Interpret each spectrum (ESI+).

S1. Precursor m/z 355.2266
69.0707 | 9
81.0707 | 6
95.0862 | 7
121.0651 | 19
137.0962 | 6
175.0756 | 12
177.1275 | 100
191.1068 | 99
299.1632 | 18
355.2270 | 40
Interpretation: Likely formula C23H30O3 ([M+H]+, ion C23H31O3+). Collision energy 27.5.
Possible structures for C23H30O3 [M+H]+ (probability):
- Cc1cc(C(C)(C)C)cc(Cc2cc(C(C)(C)C)cc(C=O)c2O)c1O (0.14)
- none of these (0.86)
Annotated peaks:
- 69.0707 C5H9+
- 81.0707 C6H9+
- 95.0862 C7H11+
- 121.0651 C8H9O+
- 137.0962 C9H13O+
- 175.0756 C11H11O2+ (C12H20O lost)
- 177.1275 C12H17O+ (C11H14O2 lost)
- 191.1068 C12H15O2+ (C11H16O lost)
- 299.1632 C19H23O3+ (C4H8 lost)
- 355.2270 C23H31O3+ (precursor)

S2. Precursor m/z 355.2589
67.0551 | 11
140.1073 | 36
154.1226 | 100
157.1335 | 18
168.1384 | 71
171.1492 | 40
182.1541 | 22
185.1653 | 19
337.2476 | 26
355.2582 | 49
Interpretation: Ion formula C19H35N2O4+; adduct and structure open. Collision energy 27.5.
Annotated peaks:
- 67.0551 C5H7+
- 140.1073 C8H14NO+
- 154.1226 C9H16NO+
- 157.1335 C8H17N2O+ (C11H18O3 lost)
- 168.1384 C10H18NO+ (C9H17NO3 lost)
- 171.1492 C9H19N2O+ (C10H16O3 lost)
- 182.1541 C11H20NO+ (C8H15NO3 lost)
- 185.1653 C10H21N2O+ (C9H14O3 lost)
- 337.2476 C19H33N2O3+ (H2O lost)
- 355.2582 C19H35N2O4+ (precursor)

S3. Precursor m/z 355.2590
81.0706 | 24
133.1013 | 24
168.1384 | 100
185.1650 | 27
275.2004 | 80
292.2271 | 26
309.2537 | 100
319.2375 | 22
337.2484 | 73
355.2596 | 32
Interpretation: Ion formula C19H35N2O4+; adduct and structure open. Collision energy 27.5.
Annotated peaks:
- 81.0706 C6H9+
- 133.1013 C10H13+
- 168.1384 C10H18NO+ (C9H17NO3 lost)
- 185.1650 C10H21N2O+ (C9H14O3 lost)
- 275.2004 C18H27O2+ (CH8N2O2 lost)
- 292.2271 C18H30NO2+ (CH5NO2 lost)
- 309.2537 C18H33N2O2+ (CH2O2 lost)
- 319.2375 C19H31N2O2+ (2 H2O lost)
- 337.2484 C19H33N2O3+ (H2O lost)
- 355.2596 C19H35N2O4+ (precursor)

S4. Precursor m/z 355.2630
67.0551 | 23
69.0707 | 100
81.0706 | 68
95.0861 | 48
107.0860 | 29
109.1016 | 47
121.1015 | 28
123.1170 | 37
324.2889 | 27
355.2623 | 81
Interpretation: Ion formula C24H35O2+; adduct and structure open. Collision energy 27.5.
Annotated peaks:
- 67.0551 C5H7+
- 69.0707 C5H9+
- 81.0706 C6H9+
- 95.0861 C7H11+
- 107.0860 C8H11+
- 109.1016 C8H13+
- 121.1015 C9H13+
- 123.1170 C9H15+
- 355.2623 C24H35O2+ (precursor)

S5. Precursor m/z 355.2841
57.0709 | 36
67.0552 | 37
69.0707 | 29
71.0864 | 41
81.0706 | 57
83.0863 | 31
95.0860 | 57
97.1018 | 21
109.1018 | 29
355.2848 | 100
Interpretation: Ion formula C21H39O4+; adduct and structure open. Collision energy 27.5.
Annotated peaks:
- 57.0709 C4H9+
- 67.0552 C5H7+
- 69.0707 C5H9+
- 71.0864 C5H11+
- 81.0706 C6H9+
- 83.0863 C6H11+
- 95.0860 C7H11+
- 97.1018 C7H13+
- 109.1018 C8H13+
- 355.2848 C21H39O4+ (precursor)

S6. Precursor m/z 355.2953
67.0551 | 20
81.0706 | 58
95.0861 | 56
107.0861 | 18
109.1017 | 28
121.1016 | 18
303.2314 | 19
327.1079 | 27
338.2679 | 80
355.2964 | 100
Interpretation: Ion formula C20H39N2O3+; adduct and structure open. Collision energy 27.5.
Annotated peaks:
- 67.0551 C5H7+
- 81.0706 C6H9+
- 95.0861 C7H11+
- 107.0861 C8H11+
- 109.1017 C8H13+
- 121.1016 C9H13+
- 338.2679 C20H36NO3+ (NH3 lost)
- 355.2964 C20H39N2O3+ (precursor)

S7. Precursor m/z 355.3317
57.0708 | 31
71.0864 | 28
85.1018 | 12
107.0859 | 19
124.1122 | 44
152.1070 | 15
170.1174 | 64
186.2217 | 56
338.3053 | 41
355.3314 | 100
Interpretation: Likely formula C21H42N2O2 ([M+H]+, ion C21H43N2O2+). Collision energy 27.5.
Possible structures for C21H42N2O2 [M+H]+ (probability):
- N'-dodecylnonanediamide, CCCCCCCCCCCCNC(=O)CCCCCCCC(N)=O (0.50)
- none of these (0.50)
Annotated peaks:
- 57.0708 C4H9+
- 71.0864 C5H11+
- 85.1018 C6H13+
- 107.0859 C8H11+
- 124.1122 C8H14N+
- 152.1070 C9H14NO+
- 170.1174 C9H16NO2+ (C12H27N lost)
- 186.2217 C12H28N+ (C9H15NO2 lost)
- 338.3053 C21H40NO2+ (NH3 lost)
- 355.3314 C21H43N2O2+ (precursor)

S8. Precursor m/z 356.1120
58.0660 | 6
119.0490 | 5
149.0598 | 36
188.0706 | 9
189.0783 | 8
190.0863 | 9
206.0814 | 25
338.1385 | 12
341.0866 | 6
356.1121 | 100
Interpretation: Likely formula C19H17NO6 ([M+H]+, ion C19H18NO6+). Collision energy 27.5.
Annotated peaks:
- 58.0660 C3H8N+
- 119.0490 C8H7O+
- 149.0598 C9H9O2+
- 188.0706 C11H10NO2+ (C8H8O4 lost)
- 189.0783 C11H11NO2+•
- 190.0863 C11H12NO2+ (C8H6O4 lost)
- 206.0814 C11H12NO3+ (C8H6O3 lost)
- 356.1121 C19H18NO6+ (precursor)

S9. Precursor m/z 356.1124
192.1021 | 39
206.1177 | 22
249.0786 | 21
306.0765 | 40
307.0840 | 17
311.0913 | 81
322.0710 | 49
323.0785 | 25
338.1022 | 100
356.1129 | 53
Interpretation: Likely formula C19H17NO6 ([M+H]+, ion C19H18NO6+). Collision energy 27.5.
Annotated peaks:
- 192.1021 C11H14NO2+ (C8H4O4 lost)
- 249.0786 C16H11NO2+•
- 306.0765 C18H12NO4+ (CH6O2 lost)
- 307.0840 C18H13NO4+•
- 311.0913 C18H15O5+ (CH3NO lost)
- 322.0710 C18H12NO5+ (CH6O lost)
- 323.0785 C18H13NO5+•
- 338.1022 C19H16NO5+ (H2O lost)
- 356.1129 C19H18NO6+ (precursor)

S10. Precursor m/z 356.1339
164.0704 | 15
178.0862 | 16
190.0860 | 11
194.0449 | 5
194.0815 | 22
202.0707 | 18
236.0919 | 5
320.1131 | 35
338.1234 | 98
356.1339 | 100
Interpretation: Ion formula C16H22NO8+; adduct and structure open. Collision energy 27.5.
Annotated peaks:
- 164.0704 C9H10NO2+ (C7H12O6 lost)
- 178.0862 C10H12NO2+ (C6H10O6 lost)
- 190.0860 C11H12NO2+ (C5H10O6 lost)
- 194.0449 C9H8NO4+ (C7H14O4 lost)
- 194.0815 C10H12NO3+ (C6H10O5 lost)
- 202.0707 C8H12NO5+ (C8H10O3 lost)
- 236.0919 C12H14NO4+ (C4H8O4 lost)
- 320.1131 C16H18NO6+ (2 H2O lost)
- 338.1234 C16H20NO7+ (H2O lost)
- 356.1339 C16H22NO8+ (precursor)

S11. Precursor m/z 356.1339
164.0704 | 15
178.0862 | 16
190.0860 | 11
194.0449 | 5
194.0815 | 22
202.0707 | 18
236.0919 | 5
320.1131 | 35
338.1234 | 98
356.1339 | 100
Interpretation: Ion formula C16H22NO8+; adduct and structure open. Collision energy 27.5.
Annotated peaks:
- 164.0704 C9H10NO2+ (C7H12O6 lost)
- 178.0862 C10H12NO2+ (C6H10O6 lost)
- 190.0860 C11H12NO2+ (C5H10O6 lost)
- 194.0449 C9H8NO4+ (C7H14O4 lost)
- 194.0815 C10H12NO3+ (C6H10O5 lost)
- 202.0707 C8H12NO5+ (C8H10O3 lost)
- 236.0919 C12H14NO4+ (C4H8O4 lost)
- 320.1131 C16H18NO6+ (2 H2O lost)
- 338.1234 C16H20NO7+ (H2O lost)
- 356.1339 C16H22NO8+ (precursor)

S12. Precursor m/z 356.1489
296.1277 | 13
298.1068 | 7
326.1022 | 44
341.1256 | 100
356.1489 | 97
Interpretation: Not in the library, but it fragments like Oxypalmatine (COc1cc2c(cc1OC)-c1cc3ccc(OC)c(OC)c3c(=O)n1CC2) offset by -12.0000 = -C. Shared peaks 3, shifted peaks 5. Likely C20H21NO5, observed as [M+H]+. Treat the relationship as a lead only. Collision energy 27.5.
Annotated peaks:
- 298.1068 C17H16NO4+ (C3H6O lost)
- 326.1022 C18H16NO5+ (C2H6 lost)
- 341.1256 C19H19NO5+•
- 356.1489 C20H22NO5+ (precursor)

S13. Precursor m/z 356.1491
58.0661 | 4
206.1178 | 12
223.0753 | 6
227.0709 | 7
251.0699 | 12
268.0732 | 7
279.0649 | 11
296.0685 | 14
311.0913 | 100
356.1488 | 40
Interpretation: Ion formula C20H22NO5+; adduct and structure open. Collision energy 27.5.
Annotated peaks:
- 58.0661 C3H8N+
- 206.1178 C12H16NO2+ (C8H6O3 lost)
- 223.0753 C15H11O2+ (C5H11NO3 lost)
- 227.0709 C14H11O3+ (C6H11NO2 lost)
- 251.0699 C16H11O3+ (C4H11NO2 lost)
- 279.0649 C17H11O4+ (C3H11NO lost)
- 296.0685 C17H12O5+•
- 311.0913 C18H15O5+ (C2H7N lost)
- 356.1488 C20H22NO5+ (precursor)

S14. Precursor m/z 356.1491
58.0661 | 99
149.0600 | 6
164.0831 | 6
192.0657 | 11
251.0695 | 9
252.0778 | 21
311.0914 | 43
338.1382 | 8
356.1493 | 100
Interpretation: Ion formula C20H22NO5+; adduct and structure open. Collision energy 27.5.
Annotated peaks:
- 58.0661 C3H8N+
- 149.0600 C9H9O2+
- 192.0657 C10H10NO3+ (C10H12O2 lost)
- 251.0695 C16H11O3+ (C4H11NO2 lost)
- 252.0778 C16H12O3+•
- 311.0914 C18H15O5+ (C2H7N lost)
- 338.1382 C20H20NO4+ (H2O lost)
- 356.1493 C20H22NO5+ (precursor)

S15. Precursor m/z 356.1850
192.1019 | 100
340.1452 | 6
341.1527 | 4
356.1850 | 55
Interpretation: Ion formula C21H26NO4+; adduct and structure open. Collision energy 27.5.
Annotated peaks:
- 192.1019 C11H14NO2+ (C10H12O2 lost)
- 356.1850 C21H26NO4+ (precursor)

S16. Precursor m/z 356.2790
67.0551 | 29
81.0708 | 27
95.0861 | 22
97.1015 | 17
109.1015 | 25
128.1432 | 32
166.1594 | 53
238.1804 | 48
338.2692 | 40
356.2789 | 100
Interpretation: Ion formula C20H38NO4+; adduct and structure open. Collision energy 27.5.
Annotated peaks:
- 67.0551 C5H7+
- 81.0708 C6H9+
- 95.0861 C7H11+
- 97.1015 C7H13+
- 109.1015 C8H13+
- 128.1432 C8H18N+
- 166.1594 C11H20N+ (C9H18O4 lost)
- 238.1804 C14H24NO2+ (C6H14O2 lost)
- 338.2692 C20H36NO3+ (H2O lost)
- 356.2789 C20H38NO4+ (precursor)

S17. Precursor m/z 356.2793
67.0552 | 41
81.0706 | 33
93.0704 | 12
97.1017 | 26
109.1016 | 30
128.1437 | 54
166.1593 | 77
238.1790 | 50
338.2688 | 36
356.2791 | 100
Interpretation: Ion formula C20H38NO4+; adduct and structure open. Collision energy 27.5.
Annotated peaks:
- 67.0552 C5H7+
- 81.0706 C6H9+
- 93.0704 C7H9+
- 97.1017 C7H13+
- 109.1016 C8H13+
- 128.1437 C8H18N+
- 166.1593 C11H20N+ (C9H18O4 lost)
- 338.2688 C20H36NO3+ (H2O lost)
- 356.2791 C20H38NO4+ (precursor)

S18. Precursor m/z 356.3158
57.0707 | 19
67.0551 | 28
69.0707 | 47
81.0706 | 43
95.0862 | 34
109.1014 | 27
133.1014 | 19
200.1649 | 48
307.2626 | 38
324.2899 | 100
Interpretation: Ion formula C21H42NO3+; adduct and structure open. Collision energy 27.5.
Annotated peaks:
- 57.0707 C4H9+
- 67.0551 C5H7+
- 69.0707 C5H9+
- 81.0706 C6H9+
- 95.0862 C7H11+
- 109.1014 C8H13+
- 133.1014 C10H13+
- 200.1649 C11H22NO2+ (C10H20O lost)
- 307.2626 C20H35O2+ (CH7NO lost)
- 324.2899 C20H38NO2+ (CH4O lost)

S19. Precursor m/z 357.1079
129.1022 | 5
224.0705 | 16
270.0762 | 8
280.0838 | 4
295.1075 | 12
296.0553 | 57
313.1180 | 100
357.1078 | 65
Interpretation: C18H17N2O6+ fits the precursor and fragments; [M+H]+ of C18H16N2O6. Structure not assigned. Collision energy 27.5.
Annotated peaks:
- 224.0705 C14H10NO2+ (C4H7NO4 lost)
- 270.0762 C15H12NO4+ (C3H5NO2 lost)
- 295.1075 C17H15N2O3+ (CH2O3 lost)
- 296.0553 C16H10NO5+ (C2H7NO lost)
- 313.1180 C17H17N2O4+ (CO2 lost)
- 357.1078 C18H17N2O6+ (precursor)

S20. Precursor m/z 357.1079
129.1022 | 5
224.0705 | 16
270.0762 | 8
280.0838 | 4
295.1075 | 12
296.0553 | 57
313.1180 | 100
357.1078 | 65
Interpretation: Level 4: C18H16N2O6 | [M+H]+. Collision energy 27.5.
Annotated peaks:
- 224.0705 C14H10NO2+ (C4H7NO4 lost)
- 270.0762 C15H12NO4+ (C3H5NO2 lost)
- 295.1075 C17H15N2O3+ (CH2O3 lost)
- 296.0553 C16H10NO5+ (C2H7NO lost)
- 313.1180 C17H17N2O4+ (CO2 lost)
- 357.1078 C18H17N2O6+ (precursor)

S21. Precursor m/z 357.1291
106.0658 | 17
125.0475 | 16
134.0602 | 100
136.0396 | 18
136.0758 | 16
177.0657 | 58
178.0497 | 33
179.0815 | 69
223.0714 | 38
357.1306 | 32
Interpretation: Best ion formula, uncertain: C15H21N2O8+. Collision energy 27.5.
Annotated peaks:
- 106.0658 C7H8N+
- 125.0475 C6H7NO2+•
- 134.0602 C8H8NO+
- 136.0396 C7H6NO2+
- 136.0758 C8H10NO+
- 177.0657 C9H9N2O2+ (C6H12O6 lost)
- 178.0497 C9H8NO3+ (C6H13NO5 lost)
- 179.0815 C9H11N2O2+ (C6H10O6 lost)
- 223.0714 C10H11N2O4+ (C5H10O4 lost)
- 357.1306 C15H21N2O8+ (precursor)

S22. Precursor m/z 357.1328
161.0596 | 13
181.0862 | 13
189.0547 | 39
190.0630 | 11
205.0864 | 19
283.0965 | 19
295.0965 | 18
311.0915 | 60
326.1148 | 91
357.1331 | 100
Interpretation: Ion formula C20H21O6+; adduct and structure open. Collision energy 27.5.
Annotated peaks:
- 161.0596 C10H9O2+ (C10H12O4 lost)
- 181.0862 C10H13O3+ (C10H8O3 lost)
- 189.0547 C11H9O3+ (C9H12O3 lost)
- 190.0630 C11H10O3+•
- 205.0864 C12H13O3+ (C8H8O3 lost)
- 283.0965 C17H15O4+ (C3H6O2 lost)
- 295.0965 C18H15O4+ (C2H6O2 lost)
- 311.0915 C18H15O5+ (C2H6O lost)
- 326.1148 C19H18O5+•
- 357.1331 C20H21O6+ (precursor)

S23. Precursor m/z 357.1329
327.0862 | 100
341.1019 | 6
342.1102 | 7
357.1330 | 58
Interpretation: Ion formula C20H21O6+; adduct and structure open. Collision energy 27.5.
Possible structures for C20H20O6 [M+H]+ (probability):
- Deoxyherqueinone, COC1=C(O)c2c(O)c3c(c4c(C)cc(O)c(c24)C1=O)OC(C)C3(C)C (0.29)
- COc1cc(-c2cc(=O)c3c(OC)c(C)c(C)c(OC)c3o2)ccc1O (0.06)
- none of these (0.65)
Annotated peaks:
- 327.0862 C18H15O6+ (C2H6 lost)
- 341.1019 C19H17O6+ (CH4 lost)
- 357.1330 C20H21O6+ (precursor)

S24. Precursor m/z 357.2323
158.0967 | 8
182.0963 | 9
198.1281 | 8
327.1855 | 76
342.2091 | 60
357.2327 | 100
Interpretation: Ion formula C25H29N2+; adduct and structure open. Collision energy 27.5.
Annotated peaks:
- 158.0967 C11H12N+ (C14H17N lost)
- 182.0963 C13H12N+ (C12H17N lost)
- 198.1281 C14H16N+ (C11H13N lost)
- 327.1855 C23H23N2+ (C2H6 lost)
- 342.2091 C24H26N2+•
- 357.2327 C25H29N2+ (precursor)

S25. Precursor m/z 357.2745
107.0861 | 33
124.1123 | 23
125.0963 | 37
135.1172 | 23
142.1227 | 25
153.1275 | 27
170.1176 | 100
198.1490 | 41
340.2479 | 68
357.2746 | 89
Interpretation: Ion formula C19H37N2O4+; adduct and structure open. Collision energy 27.5.
Annotated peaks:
- 107.0861 C8H11+
- 124.1123 C8H14N+
- 125.0963 C8H13O+
- 135.1172 C10H15+
- 142.1227 C8H16NO+
- 153.1275 C10H17O+
- 170.1176 C9H16NO2+ (C10H21NO2 lost)
- 198.1490 C11H20NO2+ (C8H17NO2 lost)
- 340.2479 C19H34NO4+ (NH3 lost)
- 357.2746 C19H37N2O4+ (precursor)

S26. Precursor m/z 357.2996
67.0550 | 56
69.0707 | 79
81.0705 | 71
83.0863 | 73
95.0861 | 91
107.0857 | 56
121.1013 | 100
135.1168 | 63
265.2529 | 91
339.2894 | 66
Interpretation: [M+H]+ of MG 18:1, C21H40O4. Collision energy 27.5.
Annotated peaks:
- 67.0550 C5H7+
- 69.0707 C5H9+
- 81.0705 C6H9+
- 83.0863 C6H11+
- 95.0861 C7H11+
- 107.0857 C8H11+
- 121.1013 C9H13+
- 135.1168 C10H15+
- 265.2529 C18H33O+ (C3H8O3 lost)
- 339.2894 C21H39O3+ (H2O lost)

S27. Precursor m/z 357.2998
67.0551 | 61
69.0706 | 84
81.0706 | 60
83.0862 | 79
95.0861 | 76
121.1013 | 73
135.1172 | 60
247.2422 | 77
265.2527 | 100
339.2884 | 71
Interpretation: [M+H]+ of MG 18:1, C21H40O4. Collision energy 27.5.
Annotated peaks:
- 67.0551 C5H7+
- 69.0706 C5H9+
- 81.0706 C6H9+
- 83.0862 C6H11+
- 95.0861 C7H11+
- 121.1013 C9H13+
- 135.1172 C10H15+
- 247.2422 C18H31+ (C3H10O4 lost)
- 265.2527 C18H33O+ (C3H8O3 lost)
- 339.2884 C21H39O3+ (H2O lost)

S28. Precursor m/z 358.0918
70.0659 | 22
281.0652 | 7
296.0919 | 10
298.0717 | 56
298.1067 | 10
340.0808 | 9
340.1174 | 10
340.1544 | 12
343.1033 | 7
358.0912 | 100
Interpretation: Ion formula C18H16NO7+; adduct and structure open. Collision energy 27.5.
Annotated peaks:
- 70.0659 C4H8N+
- 281.0652 C13H13O7+ (C5H3N lost)
- 296.0919 C17H14NO4+ (CH2O3 lost)
- 298.0717 C16H12NO5+ (C2H4O2 lost)
- 340.0808 C18H14NO6+ (H2O lost)
- 358.0912 C18H16NO7+ (precursor)

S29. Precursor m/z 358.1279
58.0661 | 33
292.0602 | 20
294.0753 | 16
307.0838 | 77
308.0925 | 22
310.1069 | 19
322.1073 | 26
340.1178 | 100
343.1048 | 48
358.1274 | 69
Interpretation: Likely formula C19H19NO6 ([M+H]+, ion C19H20NO6+). Collision energy 27.5.
Annotated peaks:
- 58.0661 C3H8N+
- 292.0602 C17H10NO4+ (C2H10O2 lost)
- 294.0753 C17H12NO4+ (C2H8O2 lost)
- 307.0838 C18H13NO4+•
- 308.0925 C18H14NO4+ (CH6O2 lost)
- 310.1069 C18H16NO4+ (CH4O2 lost)
- 322.1073 C19H16NO4+ (2 H2O lost)
- 340.1178 C19H18NO5+ (H2O lost)
- 343.1048 C18H17NO6+•
- 358.1274 C19H20NO6+ (precursor)

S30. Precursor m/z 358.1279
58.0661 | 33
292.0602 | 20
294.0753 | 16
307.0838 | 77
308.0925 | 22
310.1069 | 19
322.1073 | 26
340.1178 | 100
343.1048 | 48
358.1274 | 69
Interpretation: Likely formula C19H19NO6 ([M+H]+, ion C19H20NO6+). Collision energy 27.5.
Annotated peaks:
- 58.0661 C3H8N+
- 292.0602 C17H10NO4+ (C2H10O2 lost)
- 294.0753 C17H12NO4+ (C2H8O2 lost)
- 307.0838 C18H13NO4+•
- 308.0925 C18H14NO4+ (CH6O2 lost)
- 310.1069 C18H16NO4+ (CH4O2 lost)
- 322.1073 C19H16NO4+ (2 H2O lost)
- 340.1178 C19H18NO5+ (H2O lost)
- 343.1048 C18H17NO6+•
- 358.1274 C19H20NO6+ (precursor)

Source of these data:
Organism listed for the study: Coptis chinensis
Mass spectrometer: Q Exactive
Title: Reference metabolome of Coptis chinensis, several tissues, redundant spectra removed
